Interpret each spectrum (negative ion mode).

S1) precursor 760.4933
strong (>30%): 78.9576 [O3P-] 168.0423 [C4H11NO4P-]
medium (5-30%): 59.0127 [C2H3O2-] 61.9871 96.9589 96.9681 [H2O4P-] 140.0106 [C2H7NO4P-] 152.9946 253.2164 [C16H29O2-] 281.2464 [C18H33O2-] 301.0107 325.1812 [C24H23N-•] 685.5329 686.5334
Result: PE 38:7, C43H72NO8P, [M-H]-; phosphatidylethanolamine by its class-specific fragments.

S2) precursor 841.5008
strong (>30%): 78.9576 [O3P-] 152.9944 303.2312 [C20H31O2-]
medium (5-30%): 59.0127 [C2H3O2-] 61.9876 96.9680 [H2O4P-] 223.0295 255.2322 [C16H31O2-] 281.2464 [C18H33O2-] 283.2418 [C21H31-] 301.0107 325.1808 327.2315 [C22H31O2-] 329.2489
Result: Composition C46H75NaO10P-; not identified further. Likely class: Glycerophospholipids. Another ion of the same compound would help confirm this. Estimated probability 0.94.

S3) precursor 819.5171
strong (>30%): 281.2463 [C18H33O2-]
medium (5-30%): 59.0127 [C2H3O2-] 61.9871 78.9577 [O3P-] 96.9589 116.9270 152.9946 279.2319 [C18H31O2-] 280.2364 282.2516 283.2418 [C21H31-] 301.0219 325.1823 327.2315 [C22H31O2-]
Result: Fragments are those of a phosphatidylglycerol (or its isomer BMP). Mass fits PG 18:1_22:6, C46H77O10P, as [M-H]-.

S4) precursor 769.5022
strong (>30%): 279.2317 [C18H31O2-]
medium (5-30%): 78.9577 [O3P-] 116.9271 152.9944 255.2319 [C16H31O2-] 280.2358 303.2313 [C20H31O2-]
weak (<5%): 281.2464 [C18H33O2-] 301.0107
Result: Level 3: PG 18:2_18:2 | C42H75O10P | [M-H]-. Double-bond positions are not determined.

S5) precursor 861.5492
strong (>30%): 78.9576 [O3P-] 152.9948 241.0102 [C6H10O8P-] 279.2327 281.2452 [C18H33O2-] 283.2620 [C18H35O2-] 311.1673 325.1829 [C14H29O8-] 339.1973
medium (5-30%): 61.9876 96.9589 96.9691 [H2O4P-] 297.1517 301.0331 [C15H9O7-]
Result: [M-H]- of PI 36:2, C45H83O13P (rule-based lipid annotation).

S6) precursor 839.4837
strong (>30%): 78.9579 [O3P-]
medium (5-30%): 59.0127 [C2H3O2-] 61.9871 96.9589 96.9681 [H2O4P-] 152.9948 223.0295 226.9970 279.2319 [C18H31O2-] 301.0051 301.2200 311.1673 325.1823 327.2315 [C22H31O2-]
Result: Composition C46H73NaO10P-; not identified further. Likely class: Glycerophospholipids. Another ion of the same compound would help confirm this. Estimated probability 0.95.

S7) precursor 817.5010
strong (>30%): 78.9578 [O3P-] 116.9268 279.2313 [C18H31O2-]
medium (5-30%): 59.0127 [C2H3O2-] 96.9589 152.9944 253.2174 255.2322 [C16H31O2-] 280.2365 281.2514 301.0219 303.2318 [C20H31O2-] 311.1673 327.2315 [C22H31O2-]
Result: Tentative composition C46H74O10P-.

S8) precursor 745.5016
strong (>30%): 78.9576 [O3P-] 255.2315 [C16H31O2-] 279.2314 [C18H31O2-] 281.2461 [C18H33O2-]
medium (5-30%): 59.0127 [C2H3O2-] 61.9875 96.9589 152.9944 226.9970 253.2172 280.2367 282.2516 301.0051 311.1673
Result: PG 34:2, C40H75O10P, [M-H]-; phosphatidylglycerol (or its isomer BMP) by its class-specific fragments.

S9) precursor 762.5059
strong (>30%): 61.9871 78.9577 [O3P-] 281.2469 [C18H33O2-]
medium (5-30%): 59.0127 [C2H3O2-] 140.0103 [C2H7NO4P-] 152.9946 168.0425 [C4H11NO4P-] 223.0295 253.2179 255.2319 [C16H31O2-] 279.2313 [C18H31O2-] 301.0275 301.2188 303.2304 [C20H31O2-]
Result: Composition C43H73NO8P-; not identified further. Estimated probability 0.95.

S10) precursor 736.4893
strong (>30%): 78.9579 [O3P-]
medium (5-30%): 59.0127 [C2H3O2-] 61.9872 79.9560 96.9681 [H2O4P-] 140.0106 [C2H7NO4P-] 168.0428 [C4H11NO4P-] 227.1991 [C14H27O2-] 253.2184 255.2328 301.0219 301.2190 303.2339
weak (<5%): 257.2267 [C19H29-]
Result: Composition C41H71NO8P-; not identified further. Likely class: Glycerophospholipids. Estimated probability 0.95.

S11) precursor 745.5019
strong (>30%): 61.9872 78.9578 [O3P-] 255.2325 279.2320 [C18H31O2-] 281.2467 [C18H33O2-]
medium (5-30%): 96.9589 140.0106 152.9948 253.2168 280.2364 301.0275 311.1673 325.1823 339.1981
Result: Fragments are those of a phosphatidylglycerol (or its isomer BMP). Mass fits PG 34:2, C40H75O10P, as [M-H]-. Only the total of carbons and double bonds is known.

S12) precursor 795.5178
strong (>30%): 78.9579 [O3P-] 281.2471 [C18H33O2-] 303.2328
medium (5-30%): 59.0127 [C2H3O2-] 61.9871 96.9589 96.9681 [H2O4P-] 152.9952 255.2322 [C16H31O2-] 279.2328 282.2516 301.0107 305.2485 311.1673
Result: Head-group and chain ions give phosphatidylglycerol (or its isomer BMP): PG 18:1_20:4, C44H77O10P, [M-H]-. Double-bond positions are not determined.

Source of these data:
Study organism: Rattus norvegicus
Acquired on: Thermo Q Exactive HF-X Orbitrap
Sample: method: negative ion mode, reversed phase HSS T3; chromatography: Reversed phase; ACQUITY UPLC HSS T3 (100 x 2.1mm,1.8um); material: Rat H9C2 cell line
Study: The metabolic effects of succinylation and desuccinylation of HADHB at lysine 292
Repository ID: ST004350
